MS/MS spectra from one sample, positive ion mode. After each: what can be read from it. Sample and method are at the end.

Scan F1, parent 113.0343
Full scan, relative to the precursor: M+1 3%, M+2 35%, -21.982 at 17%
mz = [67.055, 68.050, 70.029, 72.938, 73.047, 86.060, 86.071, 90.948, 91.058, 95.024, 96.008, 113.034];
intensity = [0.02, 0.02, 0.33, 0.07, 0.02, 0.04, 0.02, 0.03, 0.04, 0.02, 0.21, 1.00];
Losses: H3N (ammonia) to 96.008, H2O (water) to 95.024. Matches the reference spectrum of Uracil. Formula C4H4N2O2, ion [M+H]+, structure O=c1cc[nH]c(=O)[nH]1. Isomers are not excluded. Compound class: Diazines. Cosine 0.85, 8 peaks. RT 2.9 min. CE 30.

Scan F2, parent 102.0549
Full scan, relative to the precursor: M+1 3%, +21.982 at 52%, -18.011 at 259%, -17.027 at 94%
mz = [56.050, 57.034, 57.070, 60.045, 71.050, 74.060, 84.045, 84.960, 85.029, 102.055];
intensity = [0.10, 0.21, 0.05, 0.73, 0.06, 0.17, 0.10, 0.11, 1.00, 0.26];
Composition C4H8NO2+; not identified further. RT 2.9 min. CE 30.

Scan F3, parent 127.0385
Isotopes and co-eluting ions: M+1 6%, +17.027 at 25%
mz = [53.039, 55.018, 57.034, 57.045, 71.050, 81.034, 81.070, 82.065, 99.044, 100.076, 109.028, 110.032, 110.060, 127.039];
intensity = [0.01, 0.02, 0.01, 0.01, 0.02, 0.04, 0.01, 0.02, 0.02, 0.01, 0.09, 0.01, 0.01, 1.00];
Composition C6H7O3+; not identified further. RT 2.9 min. CE 30.

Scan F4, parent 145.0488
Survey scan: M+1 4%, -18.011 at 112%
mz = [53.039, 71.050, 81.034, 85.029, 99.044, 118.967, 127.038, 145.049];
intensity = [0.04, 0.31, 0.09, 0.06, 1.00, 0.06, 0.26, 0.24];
Composition C6H9O4+; not identified further. RT 2.9 min. CE 30.

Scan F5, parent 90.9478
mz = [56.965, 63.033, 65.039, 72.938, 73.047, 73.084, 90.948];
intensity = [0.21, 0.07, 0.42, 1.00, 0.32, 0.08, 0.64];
Unknown. RT 2.9 min. CE 30.

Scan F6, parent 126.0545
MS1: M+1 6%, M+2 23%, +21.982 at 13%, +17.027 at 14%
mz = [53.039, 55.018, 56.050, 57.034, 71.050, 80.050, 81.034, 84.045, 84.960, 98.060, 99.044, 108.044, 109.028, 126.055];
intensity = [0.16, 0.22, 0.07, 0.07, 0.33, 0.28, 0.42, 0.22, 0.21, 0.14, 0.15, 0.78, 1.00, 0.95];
Composition C6H8NO2+; not identified further. RT 2.9 min. CE 30.

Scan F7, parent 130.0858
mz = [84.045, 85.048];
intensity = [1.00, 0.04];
Likely formula C6H11NO2 ([M+H]+, ion C6H12NO2+). Class: Carboxylic acids and derivatives. RT 2.9 min. CE 30.
Structure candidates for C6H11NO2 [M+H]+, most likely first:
- Pipecolic acid, O=C(O)C1CCCCN1: 0.44
- none of these: 0.56

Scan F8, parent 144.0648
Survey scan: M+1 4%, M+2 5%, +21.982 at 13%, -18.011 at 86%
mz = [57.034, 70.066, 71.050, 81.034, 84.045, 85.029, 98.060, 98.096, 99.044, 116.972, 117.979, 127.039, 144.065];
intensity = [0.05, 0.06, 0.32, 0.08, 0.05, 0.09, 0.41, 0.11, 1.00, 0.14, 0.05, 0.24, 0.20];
Composition C6H10NO3+; not identified further. RT 2.9 min. CE 30.

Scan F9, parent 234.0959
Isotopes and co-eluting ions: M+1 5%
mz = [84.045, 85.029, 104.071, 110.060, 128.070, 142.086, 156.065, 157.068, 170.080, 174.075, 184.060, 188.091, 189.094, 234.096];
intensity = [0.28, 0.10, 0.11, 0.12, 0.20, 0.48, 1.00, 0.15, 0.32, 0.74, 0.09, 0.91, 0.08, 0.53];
Level 3: related to the [M+H]+ ion of a known compound, CCC(NC(CC(=O)O)C(=O)O)C(=O)O, with +CH2 (+14.0157 Da). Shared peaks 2, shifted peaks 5. Formula C9H15NO6, [M+H]+. The scaffold is a hypothesis. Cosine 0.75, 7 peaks. RT 2.9 min. CE 30.

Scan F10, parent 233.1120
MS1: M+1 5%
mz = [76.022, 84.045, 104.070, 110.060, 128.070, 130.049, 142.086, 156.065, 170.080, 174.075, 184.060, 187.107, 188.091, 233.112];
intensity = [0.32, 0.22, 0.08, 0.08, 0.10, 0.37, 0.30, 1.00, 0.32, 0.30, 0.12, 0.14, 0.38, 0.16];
Likely formula C9H16N2O5 ([M+H]+, ion C9H17N2O5+). Class: Carboxylic acids and derivatives. RT 2.9 min. CE 30.

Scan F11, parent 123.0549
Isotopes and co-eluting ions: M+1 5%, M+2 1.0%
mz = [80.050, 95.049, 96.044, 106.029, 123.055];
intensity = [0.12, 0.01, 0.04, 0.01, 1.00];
Assigned ions: 96.044 C5H6NO+, 80.050 C5H6N+. C6H6N2O, seen as [M+H]+; assigned to Nicotinamide, NC(=O)c1cccnc1. RT 3.0 min. CE 30.
Structure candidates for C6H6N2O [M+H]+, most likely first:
- Nicotinamide, NC(=O)c1cccnc1: 0.91
- none of these: 0.09

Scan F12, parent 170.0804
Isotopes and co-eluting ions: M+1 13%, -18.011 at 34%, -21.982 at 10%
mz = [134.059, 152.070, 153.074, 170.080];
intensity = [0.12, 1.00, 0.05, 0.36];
Fragments: 152.070 C8H10NO2+, 134.059 C8H8NO+. Composition C8H12NO3+; not identified further. Possibly formed in the source. RT 3.0 min. CE 30.

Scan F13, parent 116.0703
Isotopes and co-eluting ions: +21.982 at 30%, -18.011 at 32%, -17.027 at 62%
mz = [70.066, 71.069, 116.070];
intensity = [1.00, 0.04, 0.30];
Composition C5H10NO2+; not identified further. Class: Carboxylic acids and derivatives. RT 3.0 min. CE 30.

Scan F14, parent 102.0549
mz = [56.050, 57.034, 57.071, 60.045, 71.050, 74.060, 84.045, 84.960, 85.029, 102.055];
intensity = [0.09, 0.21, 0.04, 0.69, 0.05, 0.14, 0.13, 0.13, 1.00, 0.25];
Assigned ions: 85.029 C4H5O2+, 74.060 C3H8NO+, 60.045 C2H6NO+, 57.034 C3H5O+. Composition C4H8NO2+; not identified further. RT 3.0 min. CE 30.

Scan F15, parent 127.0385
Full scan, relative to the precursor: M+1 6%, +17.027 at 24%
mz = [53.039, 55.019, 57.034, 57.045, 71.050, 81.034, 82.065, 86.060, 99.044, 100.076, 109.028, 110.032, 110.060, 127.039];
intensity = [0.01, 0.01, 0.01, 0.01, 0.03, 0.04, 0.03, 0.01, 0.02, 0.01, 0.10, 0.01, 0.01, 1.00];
Main product ions: 109.028 C6H5O2+, 81.034 C5H5O+, 71.050 C4H7O+. Composition C6H7O3+; not identified further. RT 3.0 min. CE 30.

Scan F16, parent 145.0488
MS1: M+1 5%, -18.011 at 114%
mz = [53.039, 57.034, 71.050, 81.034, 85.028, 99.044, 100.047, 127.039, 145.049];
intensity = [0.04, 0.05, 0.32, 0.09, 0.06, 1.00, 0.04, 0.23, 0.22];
Fragment formulas: 127.039 C6H7O3+, 99.044 C5H7O2+, 81.034 C5H5O+, 71.050 C4H7O+. Composition C6H9O4+; not identified further. RT 3.0 min. CE 30.

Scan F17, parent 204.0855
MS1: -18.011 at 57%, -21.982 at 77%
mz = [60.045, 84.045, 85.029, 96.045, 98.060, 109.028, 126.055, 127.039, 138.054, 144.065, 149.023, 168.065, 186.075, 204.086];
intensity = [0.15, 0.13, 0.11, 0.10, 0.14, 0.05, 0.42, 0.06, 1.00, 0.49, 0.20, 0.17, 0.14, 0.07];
Assigned ions: 144.065 C6H10NO3+, 138.054 C7H8NO2+. Composition C8H14NO5+; not identified further. Class: Organooxygen compounds. RT 3.0 min. CE 30.

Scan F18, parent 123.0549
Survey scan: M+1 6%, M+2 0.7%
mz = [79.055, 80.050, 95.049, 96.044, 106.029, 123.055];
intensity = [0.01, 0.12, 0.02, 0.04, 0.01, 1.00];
C6H6N2O, seen as [M+H]+; assigned to Nicotinamide, NC(=O)c1cccnc1. Class: Pyridines and derivatives. RT 3.0 min. CE 30.
Structure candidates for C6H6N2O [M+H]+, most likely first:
- Nicotinamide, NC(=O)c1cccnc1: 0.91
- none of these: 0.09

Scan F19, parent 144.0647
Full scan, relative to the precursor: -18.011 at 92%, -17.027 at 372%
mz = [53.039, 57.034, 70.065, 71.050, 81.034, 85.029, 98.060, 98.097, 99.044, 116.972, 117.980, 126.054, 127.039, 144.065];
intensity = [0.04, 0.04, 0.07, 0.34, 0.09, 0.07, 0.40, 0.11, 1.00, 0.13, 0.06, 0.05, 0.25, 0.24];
Composition C6H10NO3+; not identified further. Possibly formed in the source. RT 3.1 min. CE 30.

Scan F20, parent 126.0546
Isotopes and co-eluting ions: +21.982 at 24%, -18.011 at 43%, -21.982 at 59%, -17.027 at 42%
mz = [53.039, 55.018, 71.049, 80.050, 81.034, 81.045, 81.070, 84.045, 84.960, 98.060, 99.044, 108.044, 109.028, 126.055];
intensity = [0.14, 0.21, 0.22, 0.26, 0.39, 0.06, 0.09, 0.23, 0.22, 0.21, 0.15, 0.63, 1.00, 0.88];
Composition C6H8NO2+; not identified further. Possibly formed in the source. RT 3.1 min. CE 30.

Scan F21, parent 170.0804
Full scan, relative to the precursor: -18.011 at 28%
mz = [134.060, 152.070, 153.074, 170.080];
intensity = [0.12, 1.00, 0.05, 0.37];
Composition C8H12NO3+; not identified further. Possibly formed in the source. RT 3.1 min. CE 30.

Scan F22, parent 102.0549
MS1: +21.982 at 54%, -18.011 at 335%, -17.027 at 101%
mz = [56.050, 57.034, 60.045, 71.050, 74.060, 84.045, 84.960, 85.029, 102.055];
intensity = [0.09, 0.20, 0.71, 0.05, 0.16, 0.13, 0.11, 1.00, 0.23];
Composition C4H8NO2+; not identified further. RT 3.1 min. CE 30.

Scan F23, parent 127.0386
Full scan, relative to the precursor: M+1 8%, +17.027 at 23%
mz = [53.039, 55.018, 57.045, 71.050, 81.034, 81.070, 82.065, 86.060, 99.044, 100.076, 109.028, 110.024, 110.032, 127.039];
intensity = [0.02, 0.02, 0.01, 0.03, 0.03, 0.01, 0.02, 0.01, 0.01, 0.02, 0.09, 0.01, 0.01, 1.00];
Composition C6H7O3+; not identified further. RT 3.1 min. CE 30.

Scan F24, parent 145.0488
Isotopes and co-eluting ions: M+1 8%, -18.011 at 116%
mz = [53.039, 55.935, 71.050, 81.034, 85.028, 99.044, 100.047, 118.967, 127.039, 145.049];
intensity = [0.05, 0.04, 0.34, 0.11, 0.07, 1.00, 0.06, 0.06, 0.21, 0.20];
Composition C6H9O4+; not identified further. RT 3.1 min. CE 30.

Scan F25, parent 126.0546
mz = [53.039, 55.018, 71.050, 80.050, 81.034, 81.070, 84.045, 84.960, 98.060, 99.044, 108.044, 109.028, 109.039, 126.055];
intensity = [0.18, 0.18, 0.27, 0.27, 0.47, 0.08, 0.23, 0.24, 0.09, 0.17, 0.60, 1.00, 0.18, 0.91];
Composition C6H8NO2+; not identified further. Possibly formed in the source. RT 3.1 min. CE 30.

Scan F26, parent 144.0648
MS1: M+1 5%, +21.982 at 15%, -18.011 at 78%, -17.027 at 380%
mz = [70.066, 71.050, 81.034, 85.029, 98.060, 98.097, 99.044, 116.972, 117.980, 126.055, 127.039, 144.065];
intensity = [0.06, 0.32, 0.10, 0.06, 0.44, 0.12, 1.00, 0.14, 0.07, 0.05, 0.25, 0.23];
Assigned ions: 127.039 C6H7O3+, 99.044 C5H7O2+, 81.034 C5H5O+, 71.050 C4H7O+. Composition C6H10NO3+; not identified further. Possibly formed in the source. RT 3.2 min. CE 30.

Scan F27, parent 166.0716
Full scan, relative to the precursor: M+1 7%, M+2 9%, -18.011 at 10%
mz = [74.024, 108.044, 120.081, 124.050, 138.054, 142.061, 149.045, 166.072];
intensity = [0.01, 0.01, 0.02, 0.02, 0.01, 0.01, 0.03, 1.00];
Likely formula C6H7N5O ([M+H]+, ion C6H8N5O+). RT 3.2 min. CE 30.
Structure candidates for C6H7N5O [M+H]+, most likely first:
- 7-MeG, Cn1cnc2nc(N)nc(O)c21: 0.25
- 9-Methylguanine, Cn1cnc2c(O)nc(N)nc21: 0.09
- none of these: 0.66

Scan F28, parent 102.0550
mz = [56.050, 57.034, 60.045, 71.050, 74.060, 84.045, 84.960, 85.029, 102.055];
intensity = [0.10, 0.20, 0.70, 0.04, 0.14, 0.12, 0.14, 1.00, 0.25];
Assigned ions: 85.029 C4H5O2+, 74.060 C3H8NO+, 60.045 C2H6NO+, 57.034 C3H5O+. Composition C4H8NO2+; not identified further. RT 3.2 min. CE 30.

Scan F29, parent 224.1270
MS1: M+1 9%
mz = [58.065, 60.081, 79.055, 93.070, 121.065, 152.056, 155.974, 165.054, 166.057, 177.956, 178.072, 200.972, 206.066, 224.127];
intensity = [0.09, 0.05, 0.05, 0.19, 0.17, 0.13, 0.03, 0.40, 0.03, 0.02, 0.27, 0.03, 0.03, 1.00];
Composition C12H18NO3+; not identified further. RT 3.2 min. CE 30.

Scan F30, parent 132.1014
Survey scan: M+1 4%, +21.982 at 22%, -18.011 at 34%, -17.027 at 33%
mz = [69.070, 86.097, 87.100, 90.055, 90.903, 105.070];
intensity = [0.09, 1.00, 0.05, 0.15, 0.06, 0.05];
Likely formula C6H13NO2 ([M+H]+, ion C6H14NO2+). Class: Carboxylic acids and derivatives. RT 3.2 min. CE 30.
Structure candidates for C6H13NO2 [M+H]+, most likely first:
- Leucine, CC(C)CC(N)C(=O)O: 0.27
- Isoleucine, CCC(C)C(N)C(=O)O: 0.06
- none of these: 0.67

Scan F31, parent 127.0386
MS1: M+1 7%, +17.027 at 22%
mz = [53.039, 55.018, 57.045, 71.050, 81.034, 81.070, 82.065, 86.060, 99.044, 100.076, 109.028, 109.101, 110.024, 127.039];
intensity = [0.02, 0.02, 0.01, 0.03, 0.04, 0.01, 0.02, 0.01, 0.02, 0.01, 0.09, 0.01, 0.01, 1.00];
Composition C6H7O3+; not identified further. RT 3.2 min. CE 30.

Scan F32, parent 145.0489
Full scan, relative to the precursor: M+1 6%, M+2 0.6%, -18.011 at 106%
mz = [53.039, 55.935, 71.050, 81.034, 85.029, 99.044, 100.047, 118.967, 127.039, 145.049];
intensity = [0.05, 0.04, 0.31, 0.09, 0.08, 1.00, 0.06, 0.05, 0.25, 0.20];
Composition C6H9O4+; not identified further. RT 3.2 min. CE 30.

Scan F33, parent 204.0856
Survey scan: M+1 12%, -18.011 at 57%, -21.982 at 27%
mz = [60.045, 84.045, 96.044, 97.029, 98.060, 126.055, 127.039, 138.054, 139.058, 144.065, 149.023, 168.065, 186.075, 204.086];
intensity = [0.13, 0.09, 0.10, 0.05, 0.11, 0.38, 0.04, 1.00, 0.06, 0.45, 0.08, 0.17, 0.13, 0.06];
Composition C8H14NO5+; not identified further. Class: Organooxygen compounds. RT 3.3 min. CE 30.

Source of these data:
Organism: Homo sapiens
Strain: RKO
Treatment: nicotinamide 10 mM for 6 h, then pyruvate deprivation
Material: colorectal cancer cells
Method: positive mode, HSS T3 reversed phase
Genotype: SIRT3 knockdown (shSIRT3)
Time: 72 h pyruvate deprivation
Project: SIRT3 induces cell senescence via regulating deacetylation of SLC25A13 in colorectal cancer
